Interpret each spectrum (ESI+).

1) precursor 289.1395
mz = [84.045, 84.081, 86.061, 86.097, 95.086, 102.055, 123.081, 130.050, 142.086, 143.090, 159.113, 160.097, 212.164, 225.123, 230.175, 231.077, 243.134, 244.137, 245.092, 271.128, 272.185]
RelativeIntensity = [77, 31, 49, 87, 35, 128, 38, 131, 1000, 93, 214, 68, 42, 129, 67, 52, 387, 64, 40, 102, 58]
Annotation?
Likely formula C12H20N2O6 ([M+H]+, ion C12H21N2O6+). Class: Carboxylic acids and derivatives. Confidence 0.94. RT = 102 s.
Annotated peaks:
m/z 271.128 C12H19N2O5+ loss of H2O
m/z 243.134 C11H19N2O4+ loss of CH2O2
m/z 225.123 C11H17N2O3+ loss of CH2O2 + H2O
m/z 160.097 C7H14NO3+
m/z 159.113 C7H15N2O2+
m/z 142.086 C7H12NO2+
m/z 130.050 C5H8NO3+
m/z 102.055 C4H8NO2+
m/z 86.097 C5H12N+
m/z 86.061 C4H8NO+
m/z 84.045 C4H6NO+

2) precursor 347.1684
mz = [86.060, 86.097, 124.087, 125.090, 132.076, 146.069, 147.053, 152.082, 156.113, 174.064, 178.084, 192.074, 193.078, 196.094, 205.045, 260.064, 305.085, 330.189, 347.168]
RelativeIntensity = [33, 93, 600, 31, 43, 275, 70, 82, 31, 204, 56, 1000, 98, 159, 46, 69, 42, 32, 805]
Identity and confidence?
Likely formula C15H24N4O4 ([M+Na]+, ion C15H24N4NaO4+). Class: Carboxylic acids and derivatives. Confidence 0.98. RT = 100 s.
Annotated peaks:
m/z 347.168 C15H24N4NaO4+ precursor
m/z 260.064 C10H11N3NaO4+ loss of C5H13N
m/z 196.094 C8H15NNaO3+
m/z 192.074 C7H11N3NaO2+
m/z 174.064 C7H9N3NaO+
m/z 152.082 C7H10N3O+
m/z 147.053 C6H8N2NaO+
m/z 146.069 C6H9N3Na+
m/z 132.076 C4H10N3O2+
m/z 124.087 C6H10N3+
m/z 86.097 C5H12N+

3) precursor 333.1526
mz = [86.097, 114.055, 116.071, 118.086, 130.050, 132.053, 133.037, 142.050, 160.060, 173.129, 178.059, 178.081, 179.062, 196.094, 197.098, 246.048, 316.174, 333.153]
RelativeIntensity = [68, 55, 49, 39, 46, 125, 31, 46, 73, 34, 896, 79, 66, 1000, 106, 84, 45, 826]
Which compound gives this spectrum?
Likely formula C14H22N4O4 ([M+Na]+, ion C14H22N4NaO4+). This ion alone may not settle the call. Confidence 0.91. RT = 101 s.
Annotated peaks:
m/z 333.153 C14H22N4NaO4+ precursor
m/z 246.048 C9H9N3NaO4+ loss of C5H13N
m/z 196.094 C8H15NNaO3+
m/z 178.059 C6H9N3NaO2+
m/z 160.060 C6H10NO4+
m/z 142.050 C6H8NO3+
m/z 132.053 C5H7N3Na+
m/z 130.050 C5H8NO3+
m/z 116.071 C5H10NO2+
m/z 114.055 C5H8NO2+
m/z 86.097 C5H12N+

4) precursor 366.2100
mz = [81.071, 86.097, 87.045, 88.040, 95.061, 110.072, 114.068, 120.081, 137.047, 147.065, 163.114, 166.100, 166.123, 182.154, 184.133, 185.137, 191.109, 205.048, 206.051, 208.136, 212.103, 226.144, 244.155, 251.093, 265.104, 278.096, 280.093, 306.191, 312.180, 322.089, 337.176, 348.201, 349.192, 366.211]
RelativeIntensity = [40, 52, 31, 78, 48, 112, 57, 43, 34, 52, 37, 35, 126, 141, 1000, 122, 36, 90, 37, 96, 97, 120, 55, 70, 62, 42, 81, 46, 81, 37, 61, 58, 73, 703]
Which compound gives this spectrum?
The ion is C14H33NNaO8+. This ion alone may not settle the call. Confidence 0.95. RT = 99 s.
Annotated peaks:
m/z 366.211 C14H33NNaO8+ precursor
m/z 348.201 C14H31NNaO7+ loss of H2O
m/z 306.191 C14H28NO6+ loss of H5NaO2
m/z 244.155 C12H22NO4+
m/z 226.144 C12H20NO3+
m/z 184.133 C10H18NO2+
m/z 182.154 C11H20NO+
m/z 166.123 C10H16NO+
m/z 147.065 C6H11O4+
m/z 120.081 C8H10N+
m/z 88.040 C3H6NO2+
m/z 86.097 C5H12N+

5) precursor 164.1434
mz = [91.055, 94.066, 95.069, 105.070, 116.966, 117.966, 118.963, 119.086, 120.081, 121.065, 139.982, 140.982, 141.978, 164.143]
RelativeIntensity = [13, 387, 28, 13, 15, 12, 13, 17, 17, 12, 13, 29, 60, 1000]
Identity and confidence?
Likely formula C11H17N ([M+H]+, ion C11H18N+). Confidence 0.96. RT = 97 s.
Annotated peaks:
m/z 164.143 C11H18N+ precursor
m/z 120.081 C8H10N+ loss of C3H8
m/z 119.086 C9H11+ loss of C2H7N
m/z 94.066 C6H8N+ loss of C5H10

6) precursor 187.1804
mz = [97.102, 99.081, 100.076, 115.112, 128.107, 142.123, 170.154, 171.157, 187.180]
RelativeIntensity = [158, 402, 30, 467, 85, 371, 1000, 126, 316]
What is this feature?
Likely formula C10H22N2O ([M+H]+, ion C10H23N2O+). Class: Carboximidic acids and derivatives. Confidence 0.94. RT = 97 s.
Annotated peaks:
m/z 187.180 C10H23N2O+ precursor
m/z 170.154 C10H20NO+ loss of NH3
m/z 142.123 C8H16NO+ loss of C2H7N
m/z 128.107 C7H14NO+ loss of C3H9N
m/z 115.112 C7H15O+ loss of C3H8N2
m/z 99.081 C6H11O+ loss of C4H12N2
m/z 97.102 C7H13+ loss of C3H10N2O

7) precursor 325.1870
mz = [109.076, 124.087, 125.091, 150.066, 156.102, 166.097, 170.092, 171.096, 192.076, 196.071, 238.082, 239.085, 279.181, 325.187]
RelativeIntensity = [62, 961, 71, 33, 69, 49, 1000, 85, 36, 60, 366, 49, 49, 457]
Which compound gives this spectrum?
Likely formula C15H24N4O4 ([M+H]+, ion C15H25N4O4+). Class: Carboxylic acids and derivatives. Confidence 1.00. RT = 104 s.
Annotated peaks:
m/z 325.187 C15H25N4O4+ precursor
m/z 279.181 C14H23N4O2+ loss of CH2O2
m/z 238.082 C10H12N3O4+ loss of C5H13N
m/z 196.071 C8H10N3O3+
m/z 170.092 C7H12N3O2+
m/z 166.097 C8H12N3O+
m/z 156.102 C8H14NO2+
m/z 124.087 C6H10N3+
m/z 109.076 C6H9N2+

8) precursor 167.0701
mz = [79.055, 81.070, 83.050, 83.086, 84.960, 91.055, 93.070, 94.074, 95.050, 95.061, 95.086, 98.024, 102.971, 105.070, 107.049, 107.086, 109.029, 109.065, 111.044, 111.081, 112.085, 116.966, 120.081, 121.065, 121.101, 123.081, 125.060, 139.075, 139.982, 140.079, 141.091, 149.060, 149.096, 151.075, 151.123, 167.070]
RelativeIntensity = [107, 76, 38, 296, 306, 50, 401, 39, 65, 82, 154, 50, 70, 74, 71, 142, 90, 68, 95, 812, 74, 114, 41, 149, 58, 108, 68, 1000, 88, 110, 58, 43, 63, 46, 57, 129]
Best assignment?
The ion is C9H11O3+. Confidence 1.00. RT = 102 s.
Annotated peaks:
m/z 167.070 C9H11O3+ precursor
m/z 149.060 C9H9O2+ loss of H2O
m/z 139.075 C8H11O2+ loss of CO
m/z 125.060 C7H9O2+ loss of C2H2O
m/z 123.081 C8H11O+ loss of CO2
m/z 121.065 C8H9O+ loss of CH2O2
m/z 111.081 C7H11O+ loss of C2O2
m/z 111.044 C6H7O2+ loss of C3H4O
m/z 109.065 C7H9O+ loss of C2H2O2
m/z 109.029 C6H5O2+ loss of C3H6O
m/z 107.049 C7H7O+ loss of C2H4O2
m/z 105.070 C8H9+ loss of CH2O3
m/z 95.086 C7H11+ loss of C2O3
m/z 95.050 C6H7O+ loss of C3H4O2
m/z 93.070 C7H9+ loss of C2H2O3
m/z 91.055 C7H7+ loss of C2H4O3
m/z 83.086 C6H11+ loss of C3O3
m/z 81.070 C6H9+ loss of C3H2O3
m/z 79.055 C6H7+ loss of C3H4O3

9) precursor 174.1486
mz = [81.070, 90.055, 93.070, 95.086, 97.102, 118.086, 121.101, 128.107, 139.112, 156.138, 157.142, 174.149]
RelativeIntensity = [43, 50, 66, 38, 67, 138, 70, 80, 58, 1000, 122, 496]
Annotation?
The ion is C9H20NO2+. Confidence 1.00. RT = 100 s.
Annotated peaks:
m/z 174.149 C9H20NO2+ precursor
m/z 156.138 C9H18NO+ loss of H2O
m/z 139.112 C9H15O+ loss of H2O + NH3
m/z 128.107 C7H14NO+ loss of C2H6O
m/z 118.086 C5H12NO2+ loss of C4H8
m/z 97.102 C7H13+ loss of C2H7NO2
m/z 93.070 C7H9+ loss of C2H11NO2
m/z 90.055 C3H8NO2+ loss of C6H12
m/z 81.070 C6H9+ loss of C3H11NO2

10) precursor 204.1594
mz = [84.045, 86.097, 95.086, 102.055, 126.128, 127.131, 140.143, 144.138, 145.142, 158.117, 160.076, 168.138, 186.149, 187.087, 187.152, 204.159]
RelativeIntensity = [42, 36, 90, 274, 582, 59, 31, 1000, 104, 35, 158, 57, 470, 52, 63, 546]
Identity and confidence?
Likely formula C10H21NO3 ([M+H]+, ion C10H22NO3+). Class: Carboxylic acids and derivatives. Confidence 0.96. RT = 101 s.
Annotated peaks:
m/z 204.159 C10H22NO3+ precursor
m/z 186.149 C10H20NO2+ loss of H2O
m/z 168.138 C10H18NO+ loss of 2 H2O
m/z 144.138 C8H18NO+ loss of C2H4O2
m/z 126.128 C8H16N+ loss of C2H6O3
m/z 102.055 C4H8NO2+
m/z 95.086 C7H11+
m/z 84.045 C4H6NO+

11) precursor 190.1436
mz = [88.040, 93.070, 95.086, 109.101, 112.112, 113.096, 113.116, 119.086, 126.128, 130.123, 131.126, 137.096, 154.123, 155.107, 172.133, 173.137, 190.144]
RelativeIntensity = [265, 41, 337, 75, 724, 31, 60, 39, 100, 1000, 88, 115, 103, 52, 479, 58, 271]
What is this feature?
The ion is C9H20NO3+. Class: Carboxylic acids and derivatives. Confidence 1.00. RT = 98 s.
Annotated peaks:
m/z 190.144 C9H20NO3+ precursor
m/z 172.133 C9H18NO2+ loss of H2O
m/z 155.107 C9H15O2+ loss of H2O + NH3
m/z 154.123 C9H16NO+ loss of 2 H2O
m/z 137.096 C9H13O+ loss of 2 H2O + NH3
m/z 130.123 C7H16NO+ loss of C2H4O2
m/z 126.128 C8H16N+ loss of CH2O2 + H2O
m/z 112.112 C7H14N+ loss of C2H6O3
m/z 109.101 C8H13+ loss of CH7NO3
m/z 95.086 C7H11+ loss of C2H9NO3
m/z 93.070 C7H9+ loss of C2H11NO3
m/z 88.040 C3H6NO2+

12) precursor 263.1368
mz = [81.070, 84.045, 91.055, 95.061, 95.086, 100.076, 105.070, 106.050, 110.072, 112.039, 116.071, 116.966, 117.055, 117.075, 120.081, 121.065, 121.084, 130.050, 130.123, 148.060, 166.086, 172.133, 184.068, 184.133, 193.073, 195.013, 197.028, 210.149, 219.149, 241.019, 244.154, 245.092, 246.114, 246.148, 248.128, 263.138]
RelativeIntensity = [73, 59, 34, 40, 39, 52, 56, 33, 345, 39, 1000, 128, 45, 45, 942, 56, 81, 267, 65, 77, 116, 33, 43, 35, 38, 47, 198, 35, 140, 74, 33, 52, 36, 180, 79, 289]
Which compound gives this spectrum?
The ion is C12H20N2NaO3+. This ion alone may not settle the call. Confidence 0.92. RT = 98 s.
Annotated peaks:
m/z 263.138 C12H20N2NaO3+ precursor
m/z 166.086 C9H12NO2+ loss of C3H8NNaO
m/z 130.123 C7H16NO+
m/z 130.050 C5H8NO3+
m/z 121.065 C8H9O+
m/z 120.081 C8H10N+
m/z 117.055 C5H9O3+
m/z 116.071 C5H10NO2+
m/z 105.070 C8H9+
m/z 100.076 C5H10NO+
m/z 84.045 C4H6NO+
m/z 81.070 C6H9+

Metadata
Organism listed for the study: Homo sapiens
Mass spectrometer: Q Exactive
Study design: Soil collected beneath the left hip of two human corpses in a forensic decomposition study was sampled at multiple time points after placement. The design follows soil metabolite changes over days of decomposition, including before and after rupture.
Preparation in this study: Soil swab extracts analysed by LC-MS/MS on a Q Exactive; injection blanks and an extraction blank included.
Time: 18 days since placement
Material: soil beneath corpse left hip
Treatment: corpse decomposition
Health: post rupture
Setting: pine forest
Data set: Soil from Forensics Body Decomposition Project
Keywords: Corpse, Swab, Decomposition
Repository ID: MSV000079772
